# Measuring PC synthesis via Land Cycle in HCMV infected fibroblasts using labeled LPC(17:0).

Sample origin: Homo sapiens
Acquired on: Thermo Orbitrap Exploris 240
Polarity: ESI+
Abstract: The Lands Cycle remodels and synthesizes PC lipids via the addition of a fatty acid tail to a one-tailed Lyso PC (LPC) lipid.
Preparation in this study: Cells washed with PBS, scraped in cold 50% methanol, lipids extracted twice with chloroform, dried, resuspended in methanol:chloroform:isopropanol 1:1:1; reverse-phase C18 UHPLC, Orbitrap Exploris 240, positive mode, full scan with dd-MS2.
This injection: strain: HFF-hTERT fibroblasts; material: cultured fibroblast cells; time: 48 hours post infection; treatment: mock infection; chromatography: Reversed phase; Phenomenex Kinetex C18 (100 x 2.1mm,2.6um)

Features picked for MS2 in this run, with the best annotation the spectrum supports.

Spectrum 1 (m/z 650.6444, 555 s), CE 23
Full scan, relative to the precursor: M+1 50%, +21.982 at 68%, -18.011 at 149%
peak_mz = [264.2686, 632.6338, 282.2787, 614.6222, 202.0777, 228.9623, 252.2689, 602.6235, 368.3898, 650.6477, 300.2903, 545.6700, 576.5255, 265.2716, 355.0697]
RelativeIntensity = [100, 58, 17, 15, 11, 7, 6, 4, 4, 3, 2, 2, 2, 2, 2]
label = ["C18H34N+", "C42H82NO2+ (loss of H2O)", "C18H36NO+", "C42H80NO+ (loss of 2 H2O)", "", "", "C17H34N+", "", "", "precursor", "", "", "", "", ""]
Call: Level 3: Cer 18:1;O2/24:0 | C42H83NO3 | [M+H]+. Double-bond positions are not determined.

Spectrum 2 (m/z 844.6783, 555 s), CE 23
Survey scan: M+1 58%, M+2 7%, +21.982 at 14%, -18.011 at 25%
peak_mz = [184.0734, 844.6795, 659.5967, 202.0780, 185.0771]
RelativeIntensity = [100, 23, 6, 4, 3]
label = ["C5H15NO4P+", "precursor", "C43H79O4+ (loss of C5H16NO4P)", "", ""]
Call: phosphatidylcholine; PC 40:1; C48H94NO8P; [M+H]+.

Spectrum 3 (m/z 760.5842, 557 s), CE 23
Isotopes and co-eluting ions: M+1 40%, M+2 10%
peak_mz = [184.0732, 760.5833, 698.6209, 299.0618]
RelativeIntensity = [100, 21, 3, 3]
label = ["C5H15NO4P+", "precursor", "", ""]
Call: phosphatidylcholine; PC 34:1; C42H82NO8P; [M+H]+.

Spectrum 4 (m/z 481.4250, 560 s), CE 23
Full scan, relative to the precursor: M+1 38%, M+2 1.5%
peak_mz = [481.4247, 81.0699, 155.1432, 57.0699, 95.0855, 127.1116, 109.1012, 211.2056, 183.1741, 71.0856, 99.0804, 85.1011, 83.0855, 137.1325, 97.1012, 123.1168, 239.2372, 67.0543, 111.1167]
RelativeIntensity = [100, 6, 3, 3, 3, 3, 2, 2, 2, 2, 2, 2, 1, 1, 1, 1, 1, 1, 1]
label = ["precursor", "C6H9+", "C10H19O+", "C4H9+", "C7H11+", "C8H15O+", "C8H13+", "C14H27O+", "C12H23O+", "C5H11+", "C6H11O+", "C6H13+", "C6H11+", "C10H17+", "C7H13+", "C9H15+", "C16H31O+", "C5H7+", "C8H15+"]
Call: Composition C30H57O4+; not identified further. Likely class: Glycerolipids. Possibly formed in the source. (p = 0.99)

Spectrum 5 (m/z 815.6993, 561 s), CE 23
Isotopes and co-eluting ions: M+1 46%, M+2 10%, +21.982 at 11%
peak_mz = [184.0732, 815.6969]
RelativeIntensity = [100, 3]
label = ["C5H15NO4P+", "precursor"]
Call: Lipid: SM 42:1;O2 (C47H95N2O6P, [M+H]+). Sum composition; the individual chains are not resolved.

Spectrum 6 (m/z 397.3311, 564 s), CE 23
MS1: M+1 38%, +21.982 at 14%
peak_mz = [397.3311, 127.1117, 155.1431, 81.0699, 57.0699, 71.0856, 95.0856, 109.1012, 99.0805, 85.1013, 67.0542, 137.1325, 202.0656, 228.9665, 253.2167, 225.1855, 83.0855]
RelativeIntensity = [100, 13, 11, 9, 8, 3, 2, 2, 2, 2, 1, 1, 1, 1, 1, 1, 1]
label = ["precursor", "C8H15O+", "C10H19O+", "C6H9+", "C4H9+", "C5H11+", "C7H11+", "C8H13+", "C6H11O+", "C6H13+", "C5H7+", "C10H17+", "", "", "C16H29O2+ (loss of C8H16O2)", "C14H25O2+ (loss of C10H20O2)", ""]
Call: Composition C24H45O4+; not identified further. Likely class: Fatty Acyls. (p = 0.99)

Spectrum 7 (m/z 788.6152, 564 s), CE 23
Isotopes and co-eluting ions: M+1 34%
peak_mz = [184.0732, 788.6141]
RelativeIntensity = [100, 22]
label = ["C5H15NO4P+", "precursor"]
Call: [M+H]+ of PC 36:1, C44H86NO8P. (p = 0.92)

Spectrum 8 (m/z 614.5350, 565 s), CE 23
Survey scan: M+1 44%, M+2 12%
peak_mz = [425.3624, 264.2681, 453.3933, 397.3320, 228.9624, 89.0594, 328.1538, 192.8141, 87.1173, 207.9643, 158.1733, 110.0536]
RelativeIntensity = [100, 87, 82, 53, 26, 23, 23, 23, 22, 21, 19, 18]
label = ["C26H49O4+ (loss of C10H23NO2)", "C18H34N+", "C28H53O4+ (loss of C8H19NO2)", "C24H45O4+", "", "", "", "", "C6H15+", "", "", ""]
Call: Composition C36H72NO6+; not identified further. Likely class: Glycerolipids. (p = 1.00)

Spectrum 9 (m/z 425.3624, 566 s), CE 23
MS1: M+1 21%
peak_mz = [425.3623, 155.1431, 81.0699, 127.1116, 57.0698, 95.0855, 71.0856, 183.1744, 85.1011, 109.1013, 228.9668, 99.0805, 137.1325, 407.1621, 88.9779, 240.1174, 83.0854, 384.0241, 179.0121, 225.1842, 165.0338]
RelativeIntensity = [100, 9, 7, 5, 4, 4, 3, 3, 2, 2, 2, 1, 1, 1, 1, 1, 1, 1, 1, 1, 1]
label = ["precursor", "C10H19O+", "C6H9+", "C8H15O+", "C4H9+", "C7H11+", "C5H11+", "C12H23O+", "C6H13+", "C8H13+", "", "C6H11O+", "C10H17+", "", "", "", "C6H11+", "", "", "C14H25O2+", ""]
Call: Composition C26H49O4+; not identified further. Possibly formed in the source. (p = 1.00)

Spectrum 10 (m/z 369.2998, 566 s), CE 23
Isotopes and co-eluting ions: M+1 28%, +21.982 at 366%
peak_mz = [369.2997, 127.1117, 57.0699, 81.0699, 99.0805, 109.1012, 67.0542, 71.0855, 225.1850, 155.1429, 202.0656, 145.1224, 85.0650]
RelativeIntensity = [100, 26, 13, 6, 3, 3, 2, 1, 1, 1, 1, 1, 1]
label = ["precursor", "C8H15O+", "C4H9+", "C6H9+", "C6H11O+", "C8H13+", "C5H7+", "", "", "", "", "", ""]
Call: Composition C22H41O4+; not identified further. Likely class: Fatty Acyls. (p = 1.00)

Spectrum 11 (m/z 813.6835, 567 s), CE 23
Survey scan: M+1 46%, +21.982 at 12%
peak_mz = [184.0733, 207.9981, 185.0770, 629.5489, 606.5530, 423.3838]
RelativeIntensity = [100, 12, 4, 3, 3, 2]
label = ["C5H15NO4P+", "", "", "", "", ""]
Call: Lipid: SM 42:2;O2 (C47H93N2O6P, [M+H]+).

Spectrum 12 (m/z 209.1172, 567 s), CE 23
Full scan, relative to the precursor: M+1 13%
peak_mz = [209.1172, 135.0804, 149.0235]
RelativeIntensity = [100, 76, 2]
label = ["precursor", "C9H11O+ (loss of C3H6O2)", ""]
Call: Composition C12H17O3+; not identified further. (p = 0.99)

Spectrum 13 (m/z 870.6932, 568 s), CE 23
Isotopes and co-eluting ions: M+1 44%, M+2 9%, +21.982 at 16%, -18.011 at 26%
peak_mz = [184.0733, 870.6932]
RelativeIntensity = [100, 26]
label = ["C5H15NO4P+", "precursor"]
Call: Lipid: PC 42:2 (C50H96NO8P, [M+H]+).

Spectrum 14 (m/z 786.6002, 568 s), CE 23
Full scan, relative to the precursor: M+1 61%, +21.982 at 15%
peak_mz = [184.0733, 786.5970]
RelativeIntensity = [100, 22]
label = ["C5H15NO4P+", "precursor"]
Call: Fragments are those of a phosphatidylcholine. Mass fits PC 36:2, C44H84NO8P, as [M+H]+.

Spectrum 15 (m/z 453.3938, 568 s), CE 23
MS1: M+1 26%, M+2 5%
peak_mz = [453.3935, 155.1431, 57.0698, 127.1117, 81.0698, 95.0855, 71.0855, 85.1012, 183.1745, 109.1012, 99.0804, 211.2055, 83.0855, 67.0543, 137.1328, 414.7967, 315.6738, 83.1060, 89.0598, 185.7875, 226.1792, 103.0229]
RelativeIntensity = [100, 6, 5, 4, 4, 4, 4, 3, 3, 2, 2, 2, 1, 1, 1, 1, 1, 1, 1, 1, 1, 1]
label = ["precursor", "C10H19O+", "C4H9+", "C8H15O+", "C6H9+", "C7H11+", "C5H11+", "C6H13+", "C12H23O+", "C8H13+", "C6H11O+", "C14H27O+", "C6H11+", "C5H7+", "C10H17+", "", "", "", "", "", "", ""]
Call: Composition C28H53O4+; not identified further. Possibly formed in the source. (p = 0.94)

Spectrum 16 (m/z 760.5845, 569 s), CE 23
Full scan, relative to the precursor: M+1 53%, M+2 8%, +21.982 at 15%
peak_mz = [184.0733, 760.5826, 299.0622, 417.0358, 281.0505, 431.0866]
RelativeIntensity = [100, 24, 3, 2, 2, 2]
label = ["C5H15NO4P+", "precursor", "", "", "", ""]
Call: phosphatidylcholine; PC 34:1; C42H82NO8P; [M+H]+.

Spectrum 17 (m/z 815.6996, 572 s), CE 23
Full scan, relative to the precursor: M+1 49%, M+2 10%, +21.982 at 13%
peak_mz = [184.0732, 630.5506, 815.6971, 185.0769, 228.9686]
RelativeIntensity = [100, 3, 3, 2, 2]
label = ["C5H15NO4P+", "", "precursor", "", ""]
Call: Level 3: SM 42:1;O2 | C47H95N2O6P | [M+H]+. Sum composition; the individual chains are not resolved.

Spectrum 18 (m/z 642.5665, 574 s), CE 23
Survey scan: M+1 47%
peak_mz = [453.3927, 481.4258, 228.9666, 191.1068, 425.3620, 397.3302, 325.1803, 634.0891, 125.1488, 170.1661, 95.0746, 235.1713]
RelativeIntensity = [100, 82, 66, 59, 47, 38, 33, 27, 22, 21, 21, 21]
label = ["C28H53O4+ (loss of C10H23NO2)", "C30H57O4+ (loss of C8H19NO2)", "", "C12H15O2+", "C26H49O4+", "C24H45O4+", "", "", "", "", "", ""]
Call: Ion C38H76NO6+, likely [M+NH4]+ of C38H72O6; structure open. Likely class: Glycerolipids. (p = 1.00)

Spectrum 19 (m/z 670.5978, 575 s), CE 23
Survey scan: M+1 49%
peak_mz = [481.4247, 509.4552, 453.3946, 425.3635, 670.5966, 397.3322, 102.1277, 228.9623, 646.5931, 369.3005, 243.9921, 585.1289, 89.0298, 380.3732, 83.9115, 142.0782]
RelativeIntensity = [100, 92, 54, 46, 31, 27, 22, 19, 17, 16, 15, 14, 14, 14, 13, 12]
label = ["C30H57O4+ (loss of C10H23NO2)", "C32H61O4+ (loss of C8H19NO2)", "C28H53O4+", "C26H49O4+", "precursor", "C24H45O4+", "", "", "", "C22H41O4+", "", "", "", "", "", "C11H10+•"]
Call: Composition C40H80NO6+; not identified further. Likely class: Glycerolipids. (p = 0.99)

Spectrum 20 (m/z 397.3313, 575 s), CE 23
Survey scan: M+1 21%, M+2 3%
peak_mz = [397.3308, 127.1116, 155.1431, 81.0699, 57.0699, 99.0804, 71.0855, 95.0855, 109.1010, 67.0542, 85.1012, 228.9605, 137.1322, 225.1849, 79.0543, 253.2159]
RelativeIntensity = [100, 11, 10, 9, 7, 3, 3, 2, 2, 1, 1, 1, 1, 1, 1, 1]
label = ["precursor", "C8H15O+", "C10H19O+", "C6H9+", "C4H9+", "C6H11O+", "C5H11+", "C7H11+", "C8H13+", "C5H7+", "C6H13+", "", "C10H17+", "C14H25O2+ (loss of C10H20O2)", "C6H7+", "C16H29O2+ (loss of C8H16O2)"]
Call: Composition C24H45O4+; not identified further. Likely class: Fatty Acyls. Possibly formed in the source. (p = 0.99)

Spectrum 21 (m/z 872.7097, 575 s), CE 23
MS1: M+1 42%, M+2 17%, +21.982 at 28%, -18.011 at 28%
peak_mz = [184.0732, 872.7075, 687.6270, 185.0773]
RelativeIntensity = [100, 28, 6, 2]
label = ["C5H15NO4P+", "precursor", "C45H83O4+ (loss of C5H16NO4P)", ""]
Call: Level 3: PC 42:1 | C50H98NO8P | [M+H]+.

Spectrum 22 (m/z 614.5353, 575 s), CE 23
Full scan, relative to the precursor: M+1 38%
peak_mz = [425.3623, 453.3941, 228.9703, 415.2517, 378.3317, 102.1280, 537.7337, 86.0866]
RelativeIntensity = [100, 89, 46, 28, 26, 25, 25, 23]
label = ["C26H49O4+ (loss of C10H23NO2)", "C28H53O4+ (loss of C8H19NO2)", "", "", "", "", "", ""]
Call: Composition C36H72NO6+; not identified further. Likely class: Glycerolipids. (p = 1.00)
